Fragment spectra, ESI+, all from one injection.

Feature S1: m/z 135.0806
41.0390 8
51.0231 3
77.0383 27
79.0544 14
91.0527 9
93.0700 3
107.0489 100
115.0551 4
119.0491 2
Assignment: The ion is C9H11O+. (p = 1.00).
Fragment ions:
- m/z 107.0489 C7H7O+
- m/z 79.0544 C6H7+
- m/z 77.0383 C6H5+
- m/z 41.0390 C3H5+

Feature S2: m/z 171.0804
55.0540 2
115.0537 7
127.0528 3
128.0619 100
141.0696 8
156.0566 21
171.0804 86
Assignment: The ion is C12H11O+. (p = 1.00).
Fragment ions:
- m/z 171.0804 precursor
- m/z 156.0566 C11H8O+•
- m/z 141.0696 C11H9+
- m/z 128.0619 C10H8+•
- m/z 115.0537 C9H7+

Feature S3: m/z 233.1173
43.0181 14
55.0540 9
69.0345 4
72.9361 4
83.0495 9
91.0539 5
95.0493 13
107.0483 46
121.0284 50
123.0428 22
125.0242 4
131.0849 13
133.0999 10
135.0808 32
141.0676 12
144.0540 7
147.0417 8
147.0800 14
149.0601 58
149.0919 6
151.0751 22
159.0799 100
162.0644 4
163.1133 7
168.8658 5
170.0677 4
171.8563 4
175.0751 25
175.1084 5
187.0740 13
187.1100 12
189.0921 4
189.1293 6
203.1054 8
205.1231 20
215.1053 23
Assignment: The ion is C14H17O3+. (p = 0.99).
Fragment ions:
- m/z 203.1054 C13H15O2+
- m/z 175.0751 C11H11O2+
- m/z 159.0799 C11H11O+
- m/z 151.0751 C9H11O2+
- m/z 149.0601 C9H9O2+
- m/z 147.0800 C10H11O+
- m/z 135.0808 C9H11O+
- m/z 131.0849 C10H11+
- m/z 121.0284 C7H5O2+
- m/z 107.0483 C7H7O+
- m/z 95.0493 C6H7O+
- m/z 91.0539 C7H7+
- m/z 83.0495 C5H7O+
- m/z 55.0540 C4H7+
- m/z 43.0181 C2H3O+

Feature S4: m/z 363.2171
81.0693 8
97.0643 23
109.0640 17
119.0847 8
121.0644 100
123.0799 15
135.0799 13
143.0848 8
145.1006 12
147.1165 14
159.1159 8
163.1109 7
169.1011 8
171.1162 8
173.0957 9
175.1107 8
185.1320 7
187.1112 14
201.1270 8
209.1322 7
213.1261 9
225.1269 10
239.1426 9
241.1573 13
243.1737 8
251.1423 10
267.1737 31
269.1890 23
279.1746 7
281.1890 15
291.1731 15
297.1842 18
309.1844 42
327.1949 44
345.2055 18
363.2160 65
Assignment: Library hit: Hydrocortisone; C21H30O5; [M+H]+; CC12CCC(=O)C=C1CCC1C2C(O)CC2(C)C1CCC2(O)C(=O)CO. (Lipids and lipid-like molecules / Steroids and steroid derivatives).
Fragment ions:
- m/z 363.2160 precursor
- m/z 345.2055 C21H29O4+
- m/z 327.1949 C21H27O3+
- m/z 309.1844 C21H25O2+
- m/z 297.1842 C20H25O2+
- m/z 291.1731 C21H23O+
- m/z 281.1890 C20H25O+
- m/z 279.1746 C20H23O+
- m/z 269.1890 C19H25O+
- m/z 267.1737 C19H23O+
- m/z 251.1423 C18H19O+
- m/z 243.1737 C17H23O+
- m/z 241.1573 C17H21O+
- m/z 213.1261 C15H17O+
- m/z 201.1270 C14H17O+
- m/z 187.1112 C13H15O+
- m/z 185.1320 C14H17+
- m/z 175.1107 C12H15O+
- m/z 173.0957 C12H13O+
- m/z 171.1162 C13H15+
- m/z 169.1011 C13H13+
- m/z 163.1109 C11H15O+
- m/z 159.1159 C12H15+
- m/z 147.1165 C11H15+
- m/z 145.1006 C11H13+
- m/z 143.0848 C11H11+
- m/z 135.0799 C9H11O+
- m/z 123.0799 C8H11O+
- m/z 121.0644 C8H9O+
- m/z 119.0847 C9H11+
- m/z 109.0640 C7H9O+
- m/z 97.0643 C6H9O+

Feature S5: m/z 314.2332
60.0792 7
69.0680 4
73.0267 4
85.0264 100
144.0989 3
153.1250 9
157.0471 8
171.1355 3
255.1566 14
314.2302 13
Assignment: Unassigned.

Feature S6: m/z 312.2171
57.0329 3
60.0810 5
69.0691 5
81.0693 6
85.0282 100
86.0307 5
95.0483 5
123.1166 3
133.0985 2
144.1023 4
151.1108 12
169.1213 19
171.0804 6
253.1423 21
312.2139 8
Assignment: CAR 10:2, C17H29NO4, [M+H]+; acylcarnitine by its class-specific fragments.
Fragment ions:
- m/z 312.2139 precursor
- m/z 253.1423 C14H21O4+
- m/z 171.0804 C12H11O+
- m/z 169.1213 C10H17O2+
- m/z 151.1108 C10H15O+
- m/z 95.0483 C6H7O+
- m/z 85.0282 C4H5O2+
- m/z 81.0693 C6H9+
- m/z 69.0691 C5H9+
- m/z 60.0810 C3H10N+

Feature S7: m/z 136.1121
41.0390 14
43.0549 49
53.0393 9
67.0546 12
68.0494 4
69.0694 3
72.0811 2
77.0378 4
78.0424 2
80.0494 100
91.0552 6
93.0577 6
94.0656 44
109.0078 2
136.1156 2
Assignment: The ion is C9H14N+. (p = 0.99).
Fragment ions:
- m/z 94.0656 C6H8N+
- m/z 80.0494 C5H6N+
- m/z 68.0494 C4H6N+
- m/z 67.0546 C5H7+
- m/z 53.0393 C4H5+
- m/z 43.0549 C3H7+
- m/z 41.0390 C3H5+

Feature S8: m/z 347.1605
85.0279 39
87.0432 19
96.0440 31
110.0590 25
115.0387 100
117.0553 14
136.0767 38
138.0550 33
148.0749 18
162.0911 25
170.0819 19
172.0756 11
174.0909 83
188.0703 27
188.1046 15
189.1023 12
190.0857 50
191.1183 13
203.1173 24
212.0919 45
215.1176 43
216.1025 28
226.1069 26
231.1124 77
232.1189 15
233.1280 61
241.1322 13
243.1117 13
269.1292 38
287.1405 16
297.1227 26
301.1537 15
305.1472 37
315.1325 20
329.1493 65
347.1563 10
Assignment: Ion C18H23N2O5+, likely [M+H]+ of C18H22N2O5; structure open. (p = 0.86).
Fragment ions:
- m/z 347.1563 precursor
- m/z 329.1493 C18H21N2O4+
- m/z 315.1325 C17H19N2O4+
- m/z 301.1537 C17H21N2O3+
- m/z 297.1227 C17H17N2O3+
- m/z 269.1292 C16H17N2O2+
- m/z 243.1117 C14H15N2O2+
- m/z 241.1322 C15H17N2O+
- m/z 233.1280 C13H17N2O2+
- m/z 231.1124 C13H15N2O2+
- m/z 226.1069 C11H16NO4+
- m/z 216.1025 C13H14NO2+
- m/z 215.1176 C13H15N2O+
- m/z 212.0919 C10H14NO4+
- m/z 203.1173 C12H15N2O+
- m/z 191.1183 C11H15N2O+
- m/z 190.0857 C11H12NO2+
- m/z 189.1023 C11H13N2O+
- m/z 188.0703 C11H10NO2+
- m/z 174.0909 C11H12NO+
- m/z 172.0756 C11H10NO+
- m/z 170.0819 C8H12NO3+
- m/z 162.0911 C10H12NO+
- m/z 148.0749 C9H10NO+
- m/z 138.0550 C7H8NO2+
- m/z 117.0553 C5H9O3+
- m/z 115.0387 C5H7O3+
- m/z 110.0590 C6H8NO+
- m/z 96.0440 C5H6NO+
- m/z 87.0432 C4H7O2+
- m/z 85.0279 C4H5O2+

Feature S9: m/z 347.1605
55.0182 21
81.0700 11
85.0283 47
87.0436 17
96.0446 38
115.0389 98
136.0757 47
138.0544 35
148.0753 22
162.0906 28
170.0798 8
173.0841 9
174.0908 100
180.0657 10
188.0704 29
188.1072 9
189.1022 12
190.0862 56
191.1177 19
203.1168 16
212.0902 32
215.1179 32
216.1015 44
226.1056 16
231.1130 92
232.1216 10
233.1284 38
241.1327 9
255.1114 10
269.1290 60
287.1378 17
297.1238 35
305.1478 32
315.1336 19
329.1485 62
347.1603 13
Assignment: Ion C18H23N2O5+, likely [M+H]+ of C18H22N2O5; structure open. (p = 0.86).
Fragment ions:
- m/z 347.1603 precursor
- m/z 329.1485 C18H21N2O4+
- m/z 315.1336 C17H19N2O4+
- m/z 305.1478 C16H21N2O4+
- m/z 297.1238 C17H17N2O3+
- m/z 287.1378 C16H19N2O3+
- m/z 269.1290 C16H17N2O2+
- m/z 255.1114 C15H15N2O2+
- m/z 241.1327 C15H17N2O+
- m/z 233.1284 C13H17N2O2+
- m/z 231.1130 C13H15N2O2+
- m/z 216.1015 C13H14NO2+
- m/z 215.1179 C13H15N2O+
- m/z 203.1168 C12H15N2O+
- m/z 191.1177 C11H15N2O+
- m/z 190.0862 C11H12NO2+
- m/z 189.1022 C11H13N2O+
- m/z 188.1072 C12H14NO+
- m/z 188.0704 C11H10NO2+
- m/z 180.0657 C9H10NO3+
- m/z 174.0908 C11H12NO+
- m/z 162.0906 C10H12NO+
- m/z 148.0753 C9H10NO+
- m/z 138.0544 C7H8NO2+
- m/z 136.0757 C8H10NO+
- m/z 115.0389 C5H7O3+
- m/z 96.0446 C5H6NO+
- m/z 87.0436 C4H7O2+
- m/z 85.0283 C4H5O2+
- m/z 81.0700 C6H9+
- m/z 55.0182 C3H3O+

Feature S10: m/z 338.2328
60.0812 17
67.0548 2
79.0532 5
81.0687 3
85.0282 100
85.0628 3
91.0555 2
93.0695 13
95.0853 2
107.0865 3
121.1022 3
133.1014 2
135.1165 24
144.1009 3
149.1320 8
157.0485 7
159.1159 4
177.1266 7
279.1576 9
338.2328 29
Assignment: Lipid: CAR 12:3 (C19H31NO4, [M+H]+).
Fragment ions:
- m/z 338.2328 precursor
- m/z 279.1576 C16H23O4+
- m/z 177.1266 C12H17O+
- m/z 157.0485 C7H9O4+
- m/z 149.1320 C11H17+
- m/z 135.1165 C10H15+
- m/z 93.0695 C7H9+
- m/z 85.0282 C4H5O2+
- m/z 79.0532 C6H7+
- m/z 60.0812 C3H10N+

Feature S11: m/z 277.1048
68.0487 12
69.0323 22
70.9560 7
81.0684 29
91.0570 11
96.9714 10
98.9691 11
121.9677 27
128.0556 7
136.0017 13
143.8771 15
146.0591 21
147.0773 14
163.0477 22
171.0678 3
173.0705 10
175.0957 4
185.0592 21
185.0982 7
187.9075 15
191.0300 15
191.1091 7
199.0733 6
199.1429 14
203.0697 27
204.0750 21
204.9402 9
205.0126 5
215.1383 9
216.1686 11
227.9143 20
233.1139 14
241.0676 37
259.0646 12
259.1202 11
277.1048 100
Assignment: No confident match or formula.

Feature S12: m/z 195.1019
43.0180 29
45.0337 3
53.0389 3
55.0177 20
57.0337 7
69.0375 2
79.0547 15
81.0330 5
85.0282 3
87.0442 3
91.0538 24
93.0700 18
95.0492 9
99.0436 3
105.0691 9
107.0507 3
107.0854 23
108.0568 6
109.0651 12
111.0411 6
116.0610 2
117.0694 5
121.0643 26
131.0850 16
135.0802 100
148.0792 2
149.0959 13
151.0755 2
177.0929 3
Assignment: The ion is C11H15O3+. (p = 1.00).
Fragment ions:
- m/z 149.0959 C10H13O+
- m/z 135.0802 C9H11O+
- m/z 131.0850 C10H11+
- m/z 121.0643 C8H9O+
- m/z 117.0694 C9H9+
- m/z 109.0651 C7H9O+
- m/z 107.0854 C8H11+
- m/z 105.0691 C8H9+
- m/z 95.0492 C6H7O+
- m/z 93.0700 C7H9+
- m/z 91.0538 C7H7+
- m/z 81.0330 C5H5O+
- m/z 79.0547 C6H7+
- m/z 57.0337 C3H5O+
- m/z 55.0177 C3H3O+
- m/z 43.0180 C2H3O+

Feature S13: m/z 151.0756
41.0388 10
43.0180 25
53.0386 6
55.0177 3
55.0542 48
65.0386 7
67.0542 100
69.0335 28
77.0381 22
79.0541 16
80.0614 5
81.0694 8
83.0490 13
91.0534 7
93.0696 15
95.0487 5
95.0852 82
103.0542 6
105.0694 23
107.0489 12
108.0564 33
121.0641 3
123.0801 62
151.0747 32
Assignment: The ion is C9H11O2+. (p = 1.00).
Fragment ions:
- m/z 151.0747 precursor
- m/z 123.0801 C8H11O+
- m/z 108.0564 C7H8O+•
- m/z 107.0489 C7H7O+
- m/z 105.0694 C8H9+
- m/z 103.0542 C8H7+
- m/z 95.0852 C7H11+
- m/z 95.0487 C6H7O+
- m/z 93.0696 C7H9+
- m/z 91.0534 C7H7+
- m/z 83.0490 C5H7O+
- m/z 81.0694 C6H9+
- m/z 79.0541 C6H7+
- m/z 77.0381 C6H5+
- m/z 69.0335 C4H5O+
- m/z 67.0542 C5H7+
- m/z 65.0386 C5H5+
- m/z 55.0542 C4H7+
- m/z 53.0386 C4H5+
- m/z 43.0180 C2H3O+
- m/z 41.0388 C3H5+

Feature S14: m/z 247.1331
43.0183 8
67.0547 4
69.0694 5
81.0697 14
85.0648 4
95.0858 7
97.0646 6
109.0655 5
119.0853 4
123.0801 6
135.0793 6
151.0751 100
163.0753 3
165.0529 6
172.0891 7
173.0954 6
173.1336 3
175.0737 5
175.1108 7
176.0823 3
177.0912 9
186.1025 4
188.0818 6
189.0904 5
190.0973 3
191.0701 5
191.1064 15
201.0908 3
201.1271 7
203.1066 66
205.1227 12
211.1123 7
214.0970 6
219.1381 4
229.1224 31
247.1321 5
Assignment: The ion is C15H19O3+. Likely class: Benzopyrans. (p = 1.00).
Fragment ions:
- m/z 247.1321 precursor
- m/z 229.1224 C15H17O2+
- m/z 219.1381 C14H19O2+
- m/z 211.1123 C15H15O+
- m/z 205.1227 C13H17O2+
- m/z 203.1066 C13H15O2+
- m/z 201.1271 C14H17O+
- m/z 191.1064 C12H15O2+
- m/z 191.0701 C11H11O3+
- m/z 189.0904 C12H13O2+
- m/z 177.0912 C11H13O2+
- m/z 175.1108 C12H15O+
- m/z 173.0954 C12H13O+
- m/z 151.0751 C9H11O2+
- m/z 135.0793 C9H11O+
- m/z 123.0801 C8H11O+
- m/z 109.0655 C7H9O+
- m/z 97.0646 C6H9O+
- m/z 95.0858 C7H11+
- m/z 85.0648 C5H9O+
- m/z 81.0697 C6H9+
- m/z 69.0694 C5H9+
- m/z 43.0183 C2H3O+

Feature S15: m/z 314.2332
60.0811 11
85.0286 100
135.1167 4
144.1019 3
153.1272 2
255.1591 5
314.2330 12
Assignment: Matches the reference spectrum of CAR 10:1: C17H32NO4, ion [M]+. Double-bond position and branching are not determined. Class: acylcarnitine. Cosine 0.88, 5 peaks.
Fragment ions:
- m/z 314.2330 precursor
- m/z 255.1591 C14H23O4+
- m/z 153.1272 C10H17O+
- m/z 135.1167 C10H15+
- m/z 85.0286 C4H5O2+
- m/z 60.0811 C3H10N+

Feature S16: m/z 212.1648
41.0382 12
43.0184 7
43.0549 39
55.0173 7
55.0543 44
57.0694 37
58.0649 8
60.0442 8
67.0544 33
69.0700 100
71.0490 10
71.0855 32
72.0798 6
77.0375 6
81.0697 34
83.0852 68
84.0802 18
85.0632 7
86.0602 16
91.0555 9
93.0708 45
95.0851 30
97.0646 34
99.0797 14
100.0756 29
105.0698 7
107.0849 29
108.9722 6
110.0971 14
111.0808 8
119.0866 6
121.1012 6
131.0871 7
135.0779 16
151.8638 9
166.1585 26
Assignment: The ion is C12H22NO2+. (p = 0.99).
Fragment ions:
- m/z 166.1585 C11H20N+
- m/z 121.1012 C9H13+
- m/z 111.0808 C7H11O+
- m/z 110.0971 C7H12N+
- m/z 107.0849 C8H11+
- m/z 105.0698 C8H9+
- m/z 100.0756 C5H10NO+
- m/z 99.0797 C6H11O+
- m/z 97.0646 C6H9O+
- m/z 95.0851 C7H11+
- m/z 86.0602 C4H8NO+
- m/z 84.0802 C5H10N+
- m/z 83.0852 C6H11+
- m/z 81.0697 C6H9+
- m/z 77.0375 C6H5+
- m/z 72.0798 C4H10N+
- m/z 71.0855 C5H11+
- m/z 71.0490 C4H7O+
- m/z 69.0700 C5H9+
- m/z 67.0544 C5H7+
- m/z 60.0442 C2H6NO+
- m/z 58.0649 C3H8N+
- m/z 57.0694 C4H9+
- m/z 55.0543 C4H7+
- m/z 55.0173 C3H3O+
- m/z 43.0549 C3H7+
- m/z 43.0184 C2H3O+
- m/z 41.0382 C3H5+

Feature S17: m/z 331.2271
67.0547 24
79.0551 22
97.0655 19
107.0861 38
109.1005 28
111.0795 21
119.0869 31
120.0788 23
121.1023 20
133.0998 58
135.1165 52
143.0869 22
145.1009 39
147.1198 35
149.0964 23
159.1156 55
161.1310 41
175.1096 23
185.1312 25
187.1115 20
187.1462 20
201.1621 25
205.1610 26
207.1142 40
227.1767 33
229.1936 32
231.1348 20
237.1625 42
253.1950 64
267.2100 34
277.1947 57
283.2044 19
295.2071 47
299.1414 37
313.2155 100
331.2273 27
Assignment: The ion is C21H31O3+. (p = 0.99).
Fragment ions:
- m/z 331.2273 precursor
- m/z 313.2155 C21H29O2+
- m/z 283.2044 C20H27O+
- m/z 277.1947 C21H25+
- m/z 267.2100 C20H27+
- m/z 253.1950 C19H25+
- m/z 237.1625 C18H21+
- m/z 187.1115 C13H15O+
- m/z 159.1156 C12H15+
- m/z 149.0964 C10H13O+
- m/z 145.1009 C11H13+
- m/z 135.1165 C10H15+
- m/z 111.0795 C7H11O+
- m/z 109.1005 C8H13+
- m/z 107.0861 C8H11+
- m/z 97.0655 C6H9O+
- m/z 79.0551 C6H7+
- m/z 67.0547 C5H7+
Candidates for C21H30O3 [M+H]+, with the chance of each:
- Bezisterim, C#CC1(O)CCC2C3C(O)C=C4CC(O)CCC4(C)C3CCC21C (11%)
- CC12CCC3C(CCC4CC5OC(=O)CC5CC43C)C1CCC2=O (9%)
- tupipregnenolone, CC(=O)C1=CCC2C3CC=C4CC(O)CC(O)C4(C)C3CCC12C (5%)
- CC12CCC3C(CCC4C5CC(=O)OC5CCC43C)C1CCC2=O (4%)
- none of these (71%)

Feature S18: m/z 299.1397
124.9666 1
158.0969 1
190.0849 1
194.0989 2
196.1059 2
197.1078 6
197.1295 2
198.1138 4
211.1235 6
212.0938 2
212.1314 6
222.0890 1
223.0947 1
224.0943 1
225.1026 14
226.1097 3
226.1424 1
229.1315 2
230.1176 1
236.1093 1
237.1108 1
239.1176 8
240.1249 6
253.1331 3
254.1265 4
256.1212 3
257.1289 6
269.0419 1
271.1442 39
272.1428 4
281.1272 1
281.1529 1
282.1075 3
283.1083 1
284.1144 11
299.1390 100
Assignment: Level 4: C17H19N2O3+.
Fragment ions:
- m/z 299.1390 precursor
- m/z 284.1144 C16H16N2O3+•
- m/z 271.1442 C16H19N2O2+
- m/z 257.1289 C15H17N2O2+
- m/z 253.1331 C16H17N2O+
- m/z 240.1249 C15H16N2O+•
- m/z 239.1176 C15H15N2O+
- m/z 225.1026 C14H13N2O+
- m/z 212.1314 C14H16N2+•
- m/z 211.1235 C14H15N2+
- m/z 197.1078 C13H13N2+

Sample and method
Source: Homo sapiens
Acquired on: 6545 Q-TOF LC/MS
Study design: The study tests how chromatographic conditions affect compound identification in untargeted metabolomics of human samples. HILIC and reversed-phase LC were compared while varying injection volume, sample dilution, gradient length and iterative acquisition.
Sample metadata: dose: 50 uL injection
Study: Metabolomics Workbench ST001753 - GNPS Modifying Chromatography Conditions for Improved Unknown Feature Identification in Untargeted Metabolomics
